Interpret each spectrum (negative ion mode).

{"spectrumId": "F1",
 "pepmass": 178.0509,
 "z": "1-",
 "ms2": [[106.066, 596, "C7H8N- (C2O3 lost)"], [134.061, 1000, "C8H8NO- (CO2 lost)"]]}
Annotation: Likely formula C9H9NO3 ([M-H]-, ion C9H8NO3-). Eluted at 8.7 min. Collision energy 35.

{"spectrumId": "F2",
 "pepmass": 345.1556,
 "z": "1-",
 "ms2": [[56.983, 151], [59.014, 260, "C2H3O2-"], [71.014, 606, "C3H3O2-"], [73.029, 169, "C3H5O2-"], [75.008, 1000, "C2H3O3-"], [83.050, 408, "C5H7O-"], [85.029, 792, "C4H5O2-"], [87.008, 180, "C3H3O3-"], [113.024, 331, "C5H5O3-"], [248.230, 178], [249.869, 162], [258.963, 153], [276.076, 179], [345.155, 801, "precursor"]]}
Annotation: Composition C16H25O8-; not identified further. Eluted at 8.7 min. Collision energy 35.

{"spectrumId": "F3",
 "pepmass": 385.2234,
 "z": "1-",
 "ms2": [[59.014, 128, "C2H3O2-"], [62.017, 42], [75.949, 37], [112.985, 52], [125.097, 147, "C8H13O-"], [167.107, 282, "C10H15O2-"], [169.087, 1000, "C9H13O3-"], [178.115, 42], [194.768, 46], [211.097, 120, "C11H15O4-"], [259.283, 43], [385.224, 374, "precursor"]]}
Annotation: Likely formula C20H34O7 ([M-H]-, ion C20H33O7-). Likely class: Fatty Acyls. Eluted at 9.1 min. Collision energy 35.
Candidates for C20H34O7 [M-H]-, with the chance of each: CCCCCC(O)C=CC(O)C(CC=CCCCC(=O)O)C(O)CC(=O)O, p=28%; none of these, p=72%

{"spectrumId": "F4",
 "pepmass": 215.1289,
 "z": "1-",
 "ms2": [[78.959, 123], [85.993, 113], [87.065, 108], [153.128, 801, "C10H17O- (CH2O3 lost)"], [197.118, 521, "C11H17O3- (H2O lost)"], [215.129, 1000, "precursor"]]}
Annotation: Likely formula C11H20O4 ([M-H]-, ion C11H19O4-). Likely class: Fatty Acyls. Eluted at 9.2 min. Collision energy 35.
Candidates for C11H20O4 [M-H]-, with the chance of each: Undecanedioic acid, O=C(O)CCCCCCCCCC(=O)O, p=30%; none of these, p=70%

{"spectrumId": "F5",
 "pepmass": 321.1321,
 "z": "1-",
 "ms2": [[67.888, 35], [100.850, 38], [106.868, 36], [131.094, 38], [155.171, 34], [209.154, 1000, "C13H21O2-"], [253.144, 154, "C14H21O4- (CHNaO2 lost)"], [277.142, 95, "C14H22NaO4- (CO2 lost)"], [311.689, 35]]}
Annotation: Likely formula C14H22O4 ([M-H+HCOONa]-, ion C15H22NaO6-). This ion alone may not settle the call. Eluted at 9.3 min. Collision energy 35.

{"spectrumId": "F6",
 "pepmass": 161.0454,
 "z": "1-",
 "ms2": [[56.060, 237], [59.014, 288, "C2H3O2-"], [67.086, 245], [73.029, 1000, "C3H5O2- (C3H4O3 lost)"], [85.956, 214], [135.070, 250]]}
Annotation: Composition C6H9O5-; not identified further. Eluted at 9.3 min. Collision energy 35.

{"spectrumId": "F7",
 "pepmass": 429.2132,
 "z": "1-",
 "ms2": [[99.008, 756, "C4H3O3-"], [190.100, 392, "C12H14O2-•"], [191.056, 100, "C7H11O6-"], [209.154, 28], [247.170, 1000, "C16H23O2-"], [248.173, 24], [291.160, 45, "C17H23O4-"], [383.243, 34]]}
Annotation: Tentative composition C21H33O9-. Eluted at 9.4 min. Collision energy 35.

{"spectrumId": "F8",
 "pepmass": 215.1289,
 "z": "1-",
 "ms2": [[101.060, 1000, "C5H9O2-"]]}
Annotation: Composition C11H19O4-; not identified further. Eluted at 9.7 min. Collision energy 35.

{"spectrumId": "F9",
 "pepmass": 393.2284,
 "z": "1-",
 "ms2": [[69.034, 41, "C4H5O-"], [87.045, 49, "C4H7O2-"], [135.066, 25], [183.012, 25], [231.176, 103, "C16H23O-"], [257.154, 1000, "C17H21O2-"], [325.184, 140], [393.228, 912, "precursor"]]}
Annotation: Likely formula C22H34O6 ([M-H]-, ion C22H33O6-). Eluted at 9.7 min. Collision energy 35.
Candidates for C22H34O6 [M-H]-, with the chance of each: CC(C)(C)c1cc(C=CC(=O)OCC(CO)(CO)CO)cc(C(C)(C)C)c1O (in silico), p=20%; none of these, p=80%

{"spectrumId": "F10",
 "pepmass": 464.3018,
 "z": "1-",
 "ms2": [[74.024, 1000, "C2H4NO2-"], [78.959, 135], [89.024, 21], [140.012, 49], [402.301, 23], [464.301, 910, "precursor"]]}
Annotation: [M-H]- of C26H43NO6: glycocholic acid, CC(CCC(=O)NCC(=O)O)C1CCC2C3C(O)CC4CC(O)CCC4(C)C3CC(O)C12C, or an isomer much like it. Likely class: Steroids and steroid derivatives. Eluted at 9.9 min. Collision energy 35.
Candidates for C26H43NO6 [M-H]-, with the chance of each: glycocholic acid, CC(CCC(=O)NCC(=O)O)C1CCC2C3C(O)CC4CC(O)CCC4(C)C3CC(O)C12C, p=28%; glycohyocholic acid, CC(CCC(=O)NCC(=O)O)C1CCC2C3C(O)C(O)C4CC(O)CCC4(C)C3CCC12C, p=9%; CC(CCC(=O)NCC(=O)O)C1CCC2C3CC(O)C4CC(O)CCC4(C)C3CC(O)C12C, p=7%; CC(CCC(=O)NCC(=O)O)C1CCC2C3(O)CCC4CC(O)CCC4(C)C3CC(O)C12C, p=6%; CC(CCC(=O)NCC(=O)O)C1CCC2C3CC(O)C4(O)CC(O)CCC4(C)C3CCC12C, p=5%; none of these, p=45%

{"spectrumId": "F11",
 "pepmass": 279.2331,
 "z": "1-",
 "ms2": [[57.034, 39], [59.014, 1000, "C2H3O2-"], [71.014, 81, "C3H3O2-"], [83.050, 46, "C5H7O-"], [99.081, 144, "C6H11O-"], [113.097, 223, "C7H13O-"], [135.118, 485, "C10H15-"], [163.149, 184, "C12H19-"], [179.107, 619, "C11H15O2-"], [189.165, 250, "C14H21- (C4H10O2 lost)"], [217.196, 415, "C16H25- (C2H6O2 lost)"], [235.207, 55, "C16H27O- (C2H4O lost)"], [261.186, 406], [279.233, 319, "precursor"]]}
Annotation: Likely formula C18H32O2 ([M-H]-, ion C18H31O2-). Likely class: Fatty Acyls. Eluted at 10.1 min. Collision energy 35.

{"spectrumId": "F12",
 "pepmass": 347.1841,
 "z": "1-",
 "ms2": [[59.014, 456, "C2H3O2-"], [68.911, 182], [77.066, 182], [92.116, 197], [113.097, 185, "C7H13O-"], [135.118, 226, "C10H15-"], [179.108, 281, "C11H15O2-"], [217.196, 195, "C16H25-"], [279.196, 1000, "C17H27O3- (CHNaO2 lost)"], [298.737, 198], [301.178, 424, "C17H26NaO3- (CH2O2 lost)"], [315.201, 269], [319.786, 234], [347.182, 282, "precursor"]]}
Annotation: Composition C18H28NaO5-; not identified further. This ion alone may not settle the call. Eluted at 10.1 min. Collision energy 35.

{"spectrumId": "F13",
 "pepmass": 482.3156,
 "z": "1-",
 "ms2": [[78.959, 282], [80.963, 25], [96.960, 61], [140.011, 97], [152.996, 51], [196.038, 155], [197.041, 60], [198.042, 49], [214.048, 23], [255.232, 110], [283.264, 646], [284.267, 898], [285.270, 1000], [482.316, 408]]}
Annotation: No confident match or formula. Eluted at 10.2 min. Collision energy 35.

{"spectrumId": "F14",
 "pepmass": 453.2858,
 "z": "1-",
 "ms2": [[343.264, 28, "C23H35O2-"], [407.280, 1000, "C24H39O5- (CH2O2 lost)"], [408.284, 32]]}
Annotation: Level 2: cholic acid | C24H40O5 | [M+HCOO]- | CC(CCC(=O)O)C1CCC2C3C(O)CC4CC(O)CCC4(C)C3CC(O)C12C. Eluted at 10.2 min. Collision energy 35.

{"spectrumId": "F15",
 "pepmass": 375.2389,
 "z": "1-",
 "ms2": [[57.034, 148, "C3H5O-"], [59.014, 89, "C2H3O2-"], [71.014, 116, "C3H3O2-"], [72.993, 47, "C2HO3-"], [75.008, 1000, "C2H3O3-"], [78.959, 80], [83.014, 37], [85.029, 647, "C4H5O2-"], [95.014, 104, "C5H3O2-"], [99.009, 50, "C4H3O3-"], [113.024, 215, "C5H5O3-"], [239.238, 156, "C16H31O-"], [256.098, 60], [375.238, 695, "precursor"]]}
Annotation: Composition C19H35O7-; not identified further. Eluted at 10.5 min. Collision energy 35.

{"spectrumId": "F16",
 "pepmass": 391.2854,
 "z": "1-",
 "ms2": [[60.961, 21], [62.053, 19], [62.093, 17], [78.959, 73], [89.024, 78, "C3H5O3-"], [152.995, 167], [255.233, 690, "C16H31O2-"], [256.236, 44], [306.380, 20], [345.280, 55, "C23H37O2- (CH2O2 lost)"], [347.294, 30, "C23H39O2- (CO2 lost)"], [352.243, 17], [391.285, 1000, "precursor"]]}
Annotation: Composition C24H39O4-; not identified further. Likely class: Steroids and steroid derivatives. Eluted at 10.7 min. Collision energy 35.

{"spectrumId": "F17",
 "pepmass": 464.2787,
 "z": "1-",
 "ms2": [[78.959, 1000, "O3P-"], [122.001, 47, "C2H5NO3P-"], [140.011, 398, "C2H7NO4P-"], [152.995, 66, "C3H6O5P-"], [196.038, 510, "C5H11NO5P-"], [265.254, 21], [267.233, 547, "C17H31O2-"], [267.269, 294, "C18H35O-"], [403.262, 39], [464.278, 97, "precursor"]]}
Annotation: Composition C22H43NO7P-; not identified further. Eluted at 11.0 min. Collision energy 35.

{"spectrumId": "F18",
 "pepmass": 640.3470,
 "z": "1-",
 "ms2": [[78.959, 95, "O3P-"], [140.011, 36], [152.995, 114, "C3H6O5P-"], [196.038, 118, "C5H11NO5P-"], [268.059, 31], [281.248, 1000, "C18H33O2-"], [478.294, 218, "C23H45NO7P-"], [640.347, 78, "precursor"]]}
Annotation: Formula only (level 4): ion C29H55NO12P-; adduct uncertain. Eluted at 11.2 min. Collision energy 35.

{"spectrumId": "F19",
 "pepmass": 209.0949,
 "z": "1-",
 "ms2": [[78.959, 1000, "O3P-"], [153.032, 95, "C4H10O4P- (C4H8 lost)"], [202.896, 24], [209.094, 262, "precursor"]]}
Annotation: Likely formula C8H19O4P ([M-H]-, ion C8H18O4P-). Likely class: Organic phosphoric acids and derivatives. Eluted at 11.3 min. Collision energy 35.
Candidates for C8H19O4P [M-H]-, with the chance of each: Di-n-butyl phosphate, CCCCOP(=O)(O)OCCCC, p=35%; Octyl dihydrogen phosphate, CCCCCCCCOP(=O)(O)O, p=7%; none of these, p=58%

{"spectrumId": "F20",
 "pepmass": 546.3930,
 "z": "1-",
 "ms2": [[78.959, 550, "O3P-"], [122.001, 27], [140.012, 234, "C2H7NO4P-"], [152.995, 80, "C3H6O5P-"], [196.038, 297, "C5H11NO5P-"], [281.248, 1000, "C18H33O2-"], [282.252, 82], [349.347, 60, "C24H45O-"], [478.294, 274], [479.298, 41], [546.393, 236, "precursor"]]}
Annotation: Composition C29H57NO6P-; not identified further. Eluted at 11.3 min. Collision energy 35.

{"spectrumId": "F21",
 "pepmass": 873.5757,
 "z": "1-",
 "ms2": [[78.959, 434, "O3P-"], [140.011, 244, "C2H7NO4P-"], [152.995, 27], [196.038, 369, "C5H11NO5P-"], [239.238, 224, "C16H31O-"], [375.230, 40, "C19H36O5P-"], [436.283, 1000, "C21H43NO6P-"]]}
Annotation: Composition C42H87N2O12P2-; not identified further. Likely class: Glycerophospholipids. Eluted at 11.5 min. Collision energy 35.

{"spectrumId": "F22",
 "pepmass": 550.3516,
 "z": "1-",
 "ms2": [[78.959, 915, "O3P-"], [116.866, 27], [152.995, 218, "C3H6O5P-"], [168.043, 215, "C4H11NO4P-"], [215.949, 27], [224.069, 349, "C7H15NO5P-"], [265.253, 164, "C18H33O-"], [327.776, 24], [328.117, 23], [401.247, 35], [404.920, 26], [490.330, 1000, "C25H49NO6P- (C2H4O2 lost)"], [491.333, 36], [508.936, 28]]}
Annotation: Composition C27H53NO8P-; not identified further. Eluted at 11.7 min. Collision energy 35.

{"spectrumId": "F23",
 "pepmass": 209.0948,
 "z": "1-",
 "ms2": [[78.959, 1000, "O3P-"], [153.032, 99, "C4H10O4P- (C4H8 lost)"], [209.095, 183, "precursor"]]}
Annotation: Likely formula C8H19O4P ([M-H]-, ion C8H18O4P-). Likely class: Organic phosphoric acids and derivatives. Eluted at 11.7 min. Collision energy 35.
Candidates for C8H19O4P [M-H]-, with the chance of each: Di-n-butyl phosphate, CCCCOP(=O)(O)OCCCC, p=36%; bis(2-methylpropyl) hydrogen phosphate, CC(C)COP(=O)(O)OCC(C)C, p=5%; ditert-butyl hydrogen phosphate, CC(C)(C)OP(=O)(O)OC(C)(C)C, p=4%; none of these, p=55%

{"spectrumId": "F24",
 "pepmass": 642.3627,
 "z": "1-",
 "ms2": [[78.959, 74, "O3P-"], [140.011, 37], [152.995, 124, "C3H6O5P-"], [196.038, 135, "C5H11NO5P-"], [268.059, 31], [283.264, 1000, "C18H35O2-"], [480.309, 230, "C23H47NO7P-"], [642.362, 102, "precursor"]]}
Annotation: Composition C29H57NO12P-; not identified further. Eluted at 11.8 min. Collision energy 35.

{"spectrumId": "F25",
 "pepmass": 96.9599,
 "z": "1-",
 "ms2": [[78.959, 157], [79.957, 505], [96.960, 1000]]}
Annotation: Composition HO4S-; not identified further. May be an in-source fragment. Eluted at 12.4 min. Collision energy 35.

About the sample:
Species: Homo sapiens
MS platform: Thermo Fusion Tribrid Orbitrap
Preparation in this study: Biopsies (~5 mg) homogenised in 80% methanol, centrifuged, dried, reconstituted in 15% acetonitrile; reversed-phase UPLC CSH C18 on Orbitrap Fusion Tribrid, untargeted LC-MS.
Sample metadata: treatment: none (non-IBD control); material: colon biopsy; clinical group: non-IBD control; chromatography: Reversed phase; ACQUITY UPLC CSH C18 (100 x 1 mm, 1.7 um); factor: Control
Study: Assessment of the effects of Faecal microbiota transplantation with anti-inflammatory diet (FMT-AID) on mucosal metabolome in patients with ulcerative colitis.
